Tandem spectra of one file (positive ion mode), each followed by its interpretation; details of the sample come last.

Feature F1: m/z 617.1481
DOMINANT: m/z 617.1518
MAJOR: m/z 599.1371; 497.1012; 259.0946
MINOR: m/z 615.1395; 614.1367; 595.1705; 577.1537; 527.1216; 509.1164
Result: Ion formula C27H30NaO15+; adduct and structure open. Confidence 0.91. RT 1.9 min.
Ranked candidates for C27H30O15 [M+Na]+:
  Vicenin 2, O=c1cc(-c2ccc(O)cc2)oc2c(C3OC(CO)C(O)C(O)C3O)c(O)c(C3OC(CO)C(O)C(O)C3O)c(O)c12 0.18
  O=c1c(-c2ccc(O)cc2)coc2c(C3OC(CO)C(O)C(O)C3O)c(O)c(C3OC(CO)C(O)C(O)C3O)c(O)c12 0.05
  other 0.77
Peak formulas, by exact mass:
  497.1012 C23H22NaO11+ (C4H8O4 lost)
  527.1216 C26H23O12+ (CH7NaO3 lost)
  599.1371 C27H28NaO14+ (H2O lost)
  617.1518 precursor

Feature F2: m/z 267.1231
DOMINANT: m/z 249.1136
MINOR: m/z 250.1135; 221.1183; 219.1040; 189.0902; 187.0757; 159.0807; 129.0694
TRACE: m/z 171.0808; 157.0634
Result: Ion C14H19O5+, likely [M+H]+ of C14H18O5; structure open. Confidence 0.92. RT 2.2 min.
Peak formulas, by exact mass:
  129.0694 C10H9+ (C4H10O5 lost)
  159.0807 C11H11O+ (C3H8O4 lost)
  187.0757 C12H11O2+ (C2H8O3 lost)
  189.0902 C12H13O2+ (C2H6O3 lost)
  221.1183 C13H17O3+ (CH2O2 lost)
  249.1136 C14H17O4+ (H2O lost)

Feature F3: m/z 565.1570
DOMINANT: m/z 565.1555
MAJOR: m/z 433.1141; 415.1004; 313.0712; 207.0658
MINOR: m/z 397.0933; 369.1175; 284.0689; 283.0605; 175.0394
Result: Ion formula C26H29O14+; adduct and structure open. Confidence 1.00. RT 2.3 min.
Peak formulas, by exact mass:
  175.0394 C10H7O3+
  207.0658 C11H11O4+
  283.0605 C16H11O5+
  313.0712 C17H13O6+
  369.1175 C17H21O9+ (C9H8O5 lost)
  397.0933 C21H17O8+ (C5H12O6 lost)
  415.1004 C21H19O9+ (C5H10O5 lost)
  433.1141 C21H21O10+ (C5H8O4 lost)
  565.1555 precursor

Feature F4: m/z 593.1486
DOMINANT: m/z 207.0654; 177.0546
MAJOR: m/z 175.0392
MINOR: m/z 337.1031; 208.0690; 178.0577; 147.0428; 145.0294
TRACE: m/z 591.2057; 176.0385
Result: Ion C27H29O15+, likely [M+H]+ of C27H28O15; structure open. Likely class: Organooxygen compounds. Confidence 0.95. RT 2.3 min.
Peak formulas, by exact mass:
  145.0294 C9H5O2+
  147.0428 C9H7O2+
  175.0392 C10H7O3+
  177.0546 C10H9O3+
  207.0654 C11H11O4+

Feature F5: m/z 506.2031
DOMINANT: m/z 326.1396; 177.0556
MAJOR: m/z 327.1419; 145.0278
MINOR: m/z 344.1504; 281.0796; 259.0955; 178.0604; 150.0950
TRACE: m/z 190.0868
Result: Ion C25H32NO10+, likely [M+H]+ of C25H31NO10; structure open. Confidence 0.98. RT 2.4 min.
Peak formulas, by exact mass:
  145.0278 C9H5O2+
  177.0556 C10H9O3+
  259.0955 C15H15O4+
  281.0796 C17H13O4+
  326.1396 C19H20NO4+ (C6H12O6 lost)
  344.1504 C19H22NO5+ (C6H10O5 lost)

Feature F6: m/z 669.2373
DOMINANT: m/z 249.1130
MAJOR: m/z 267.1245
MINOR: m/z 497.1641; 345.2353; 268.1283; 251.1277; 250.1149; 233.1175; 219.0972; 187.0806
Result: Ion C31H41O16+, likely [M+H]+ of C31H40O16; structure open. Confidence 0.93. RT 2.4 min.
Ranked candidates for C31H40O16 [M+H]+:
  COc1cc(C2c3c(cc(OC)c(O)c3OC)CC(CO)C2COC2OC(COC(=O)CC(=O)O)C(O)C(O)C2O)cc(OC)c1O (in silico) 0.16
  COc1cc(C2c3c(cc(OC)c(O)c3OC)CC(COC3OC(COC(=O)CC(=O)O)C(O)C(O)C3O)C2CO)cc(OC)c1O (in silico) 0.04
  other 0.80
Peak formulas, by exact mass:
  233.1175 C14H17O3+
  249.1130 C14H17O4+
  251.1277 C14H19O4+
  267.1245 C14H19O5+
  497.1641 C23H29O12+ (C8H12O4 lost)

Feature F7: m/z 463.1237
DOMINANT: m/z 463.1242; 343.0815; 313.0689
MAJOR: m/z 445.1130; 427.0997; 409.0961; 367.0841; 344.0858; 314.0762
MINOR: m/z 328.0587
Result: Ion formula C22H23O11+; adduct and structure open. Likely class: Flavonoids. Confidence 1.00. RT 2.5 min.
Peak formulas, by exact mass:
  313.0689 C17H13O6+ (C5H10O5 lost)
  343.0815 C18H15O7+ (C4H8O4 lost)
  427.0997 C22H19O9+ (2 H2O lost)
  445.1130 C22H21O10+ (H2O lost)
  463.1242 precursor

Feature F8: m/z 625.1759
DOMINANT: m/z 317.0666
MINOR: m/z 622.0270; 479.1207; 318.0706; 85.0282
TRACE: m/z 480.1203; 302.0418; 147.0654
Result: [M+H]+ of isorhamnetin-3-O-rutinoside (C28H32O16); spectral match. COc1cc(-c2oc3cc(O)cc(O)c3c(=O)c2OC2OC(COC3OC(C)C(O)C(O)C3O)C(O)C(O)C2O)ccc1O The isomer Isorhamnetin 3-O-neohesperidoside (COc1cc(-c2oc3cc(O)cc(O)c3c(=O)c2OC2OC(CO)C(O)C(O)C2OC2OC(C)C(O)C(O)C2O)ccc1O) fits about as well. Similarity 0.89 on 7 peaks. RT 2.7 min.
Peak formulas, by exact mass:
  85.0282 C4H5O2+
  147.0654 C6H11O4+
  317.0666 C16H13O7+
  479.1207 C22H23O12+ (C6H10O4 lost)

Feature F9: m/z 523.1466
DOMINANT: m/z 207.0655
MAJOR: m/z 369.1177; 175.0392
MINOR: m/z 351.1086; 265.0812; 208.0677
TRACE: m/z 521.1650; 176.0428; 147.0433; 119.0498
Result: Ion C24H27O13+, likely [M+H]+ of C24H26O13; structure open. Confidence 0.99. RT 3.0 min.
Peak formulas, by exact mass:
  175.0392 C10H7O3+
  207.0655 C11H11O4+
  351.1086 C17H19O8+ (C7H8O5 lost)
  369.1177 C17H21O9+ (C7H6O4 lost)

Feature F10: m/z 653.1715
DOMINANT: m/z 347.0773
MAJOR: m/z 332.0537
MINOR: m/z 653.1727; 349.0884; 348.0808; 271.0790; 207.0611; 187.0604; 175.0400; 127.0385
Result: Ion C29H33O17+, likely [M+H]+ of C29H32O17; structure open. Confidence 0.94. RT 3.0 min.
Ranked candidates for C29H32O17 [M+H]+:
  COc1cc(-c2oc3c(OC)c(O)cc(O)c3c(=O)c2OC2OC(COC(=O)CC(C)(O)CC(=O)O)C(O)C(O)C2O)ccc1O 0.29
  COc1cc(-c2oc3cc(O)c(OC)c(O)c3c(=O)c2OC2OC(COC(=O)CC(C)(O)CC(=O)O)C(O)C(O)C2O)ccc1O (in silico) 0.07
  other 0.64
Peak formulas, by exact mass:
  127.0385 C6H7O3+
  175.0400 C10H7O3+
  187.0604 C8H11O5+
  271.0790 C12H15O7+
  347.0773 C17H15O8+
  653.1727 precursor

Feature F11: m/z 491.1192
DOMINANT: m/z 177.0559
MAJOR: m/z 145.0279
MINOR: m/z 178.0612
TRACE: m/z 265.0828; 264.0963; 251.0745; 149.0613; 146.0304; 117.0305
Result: Ion formula C23H23O12+; adduct and structure open. Confidence 0.98. RT 3.4 min.
Peak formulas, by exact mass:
  145.0279 C9H5O2+
  177.0559 C10H9O3+

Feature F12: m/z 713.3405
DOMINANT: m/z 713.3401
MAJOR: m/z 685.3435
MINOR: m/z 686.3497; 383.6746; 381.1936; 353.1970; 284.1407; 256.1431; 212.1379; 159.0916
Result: Ion C37H45N8O7+, likely [M+H]+ of C37H44N8O7; structure open. Likely class: Carboxylic acids and derivatives. Confidence 0.94. RT 3.9 min.
Ranked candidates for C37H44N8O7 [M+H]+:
  CC1NC(=O)CNC(=O)CNC(=O)C(Cc2ccccc2)NC(=O)C(Cc2c[nH]c3ccccc23)NC(=O)C2CCCN2C(=O)C2CCCN2C1=O (in silico) 0.21
  other 0.79
Peak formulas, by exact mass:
  159.0916 C10H11N2+
  212.1379 C10H18N3O2+
  256.1431 C15H18N3O+
  685.3435 C36H45N8O6+ (CO lost)
  713.3401 precursor

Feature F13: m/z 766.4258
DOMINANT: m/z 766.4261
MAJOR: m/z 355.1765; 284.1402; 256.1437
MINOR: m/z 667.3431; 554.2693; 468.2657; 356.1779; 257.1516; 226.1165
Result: Ion C38H56N9O8+, likely [M+H]+ of C38H55N9O8; structure open. Confidence 0.91. RT 4.3 min.
Peak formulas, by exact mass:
  256.1437 C15H18N3O+
  667.3431 C34H47N6O8+ (C4H9N3 lost)
  766.4261 precursor

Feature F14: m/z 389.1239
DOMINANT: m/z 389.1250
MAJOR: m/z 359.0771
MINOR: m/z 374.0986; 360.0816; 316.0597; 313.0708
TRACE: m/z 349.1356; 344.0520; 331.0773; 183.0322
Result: Ion C20H21O8+, likely [M+H]+ of C20H20O8; structure open. Likely class: Flavonoids. Confidence 0.92. RT 4.6 min.
Peak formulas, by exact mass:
  313.0708 C17H13O6+ (C3H8O2 lost)
  359.0771 C18H15O8+ (C2H6 lost)
  389.1250 precursor

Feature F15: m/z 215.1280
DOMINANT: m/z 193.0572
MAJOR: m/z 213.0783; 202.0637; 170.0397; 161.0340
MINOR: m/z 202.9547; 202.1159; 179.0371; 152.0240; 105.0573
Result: Not annotated. RT 5.1 min.

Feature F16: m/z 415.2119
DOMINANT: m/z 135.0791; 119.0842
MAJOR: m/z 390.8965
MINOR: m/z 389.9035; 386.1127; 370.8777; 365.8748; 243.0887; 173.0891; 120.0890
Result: Ion formula C24H31O6+; adduct and structure open. Confidence 0.92. RT 6.1 min.
Peak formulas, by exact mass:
  119.0842 C9H11+
  135.0791 C9H11O+

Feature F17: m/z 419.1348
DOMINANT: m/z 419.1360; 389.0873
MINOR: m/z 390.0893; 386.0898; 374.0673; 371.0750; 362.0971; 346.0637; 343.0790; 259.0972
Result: Ion C21H23O9+, likely [M+H]+ of C21H22O9; structure open. Likely class: Flavonoids. Confidence 0.91. RT 6.3 min.
Ranked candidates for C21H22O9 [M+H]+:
  Natsudaidain, COc1ccc(-c2oc3c(OC)c(OC)c(OC)c(OC)c3c(=O)c2O)cc1OC 0.07
  Gardenin A, COc1cc(-c2cc(=O)c3c(O)c(OC)c(OC)c(OC)c3o2)cc(OC)c1OC 0.04
  8-Hydroxy-3,5,7,3',4',5'-hexamethoxyflavone, COc1cc(-c2oc3c(O)c(OC)cc(OC)c3c(=O)c2OC)cc(OC)c1OC 0.03
  other 0.86
Peak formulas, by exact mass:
  259.0972 C15H15O4+ (C6H8O5 lost)
  343.0790 C18H15O7+ (C3H8O2 lost)
  371.0750 C19H15O8+ (C2H8O lost)
  389.0873 C19H17O9+ (C2H6 lost)
  419.1360 precursor

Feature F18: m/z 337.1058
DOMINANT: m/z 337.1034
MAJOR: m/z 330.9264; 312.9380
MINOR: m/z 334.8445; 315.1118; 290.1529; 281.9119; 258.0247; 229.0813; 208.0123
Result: No confident match or formula. RT 7.7 min.

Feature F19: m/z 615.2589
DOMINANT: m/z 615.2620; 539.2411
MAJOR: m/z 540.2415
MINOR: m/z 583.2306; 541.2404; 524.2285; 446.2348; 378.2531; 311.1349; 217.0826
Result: Unassigned. RT 9.9 min.

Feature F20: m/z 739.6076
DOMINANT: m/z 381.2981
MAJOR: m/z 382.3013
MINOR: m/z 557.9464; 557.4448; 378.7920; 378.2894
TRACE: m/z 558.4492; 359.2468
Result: Ion formula C42H84NaO8+; adduct and structure open. Confidence 0.97. RT 10.4 min.
Peak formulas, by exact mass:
  557.4448 C32H61O7+ (C10H23NaO lost)

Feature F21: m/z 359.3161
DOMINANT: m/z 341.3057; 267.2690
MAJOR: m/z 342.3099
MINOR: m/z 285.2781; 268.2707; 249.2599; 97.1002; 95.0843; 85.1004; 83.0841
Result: Ion formula C21H43O4+; adduct and structure open. Likely class: Glycerolipids. Confidence 1.00. RT 10.4 min.
Peak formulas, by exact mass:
  83.0841 C6H11+
  85.1004 C6H13+
  95.0843 C7H11+
  97.1002 C7H13+
  267.2690 C18H35O+ (C3H8O3 lost)
  285.2781 C18H37O2+ (C3H6O2 lost)
  341.3057 C21H41O3+ (H2O lost)

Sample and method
Source: Citrus sinensis
MS platform: maXis 4G
Preparation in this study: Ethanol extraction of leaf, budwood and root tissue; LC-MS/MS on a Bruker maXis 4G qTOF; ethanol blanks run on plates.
Genotype: rootstock Sour Orange
Setting: orchard grove
Strain: Parson Brown scion
Extract: ethanol
Health: Non-Survivor
Material: Budwood
Disease rating: 3
Project: UCR citrus survivor study orchard samples 2016 2017
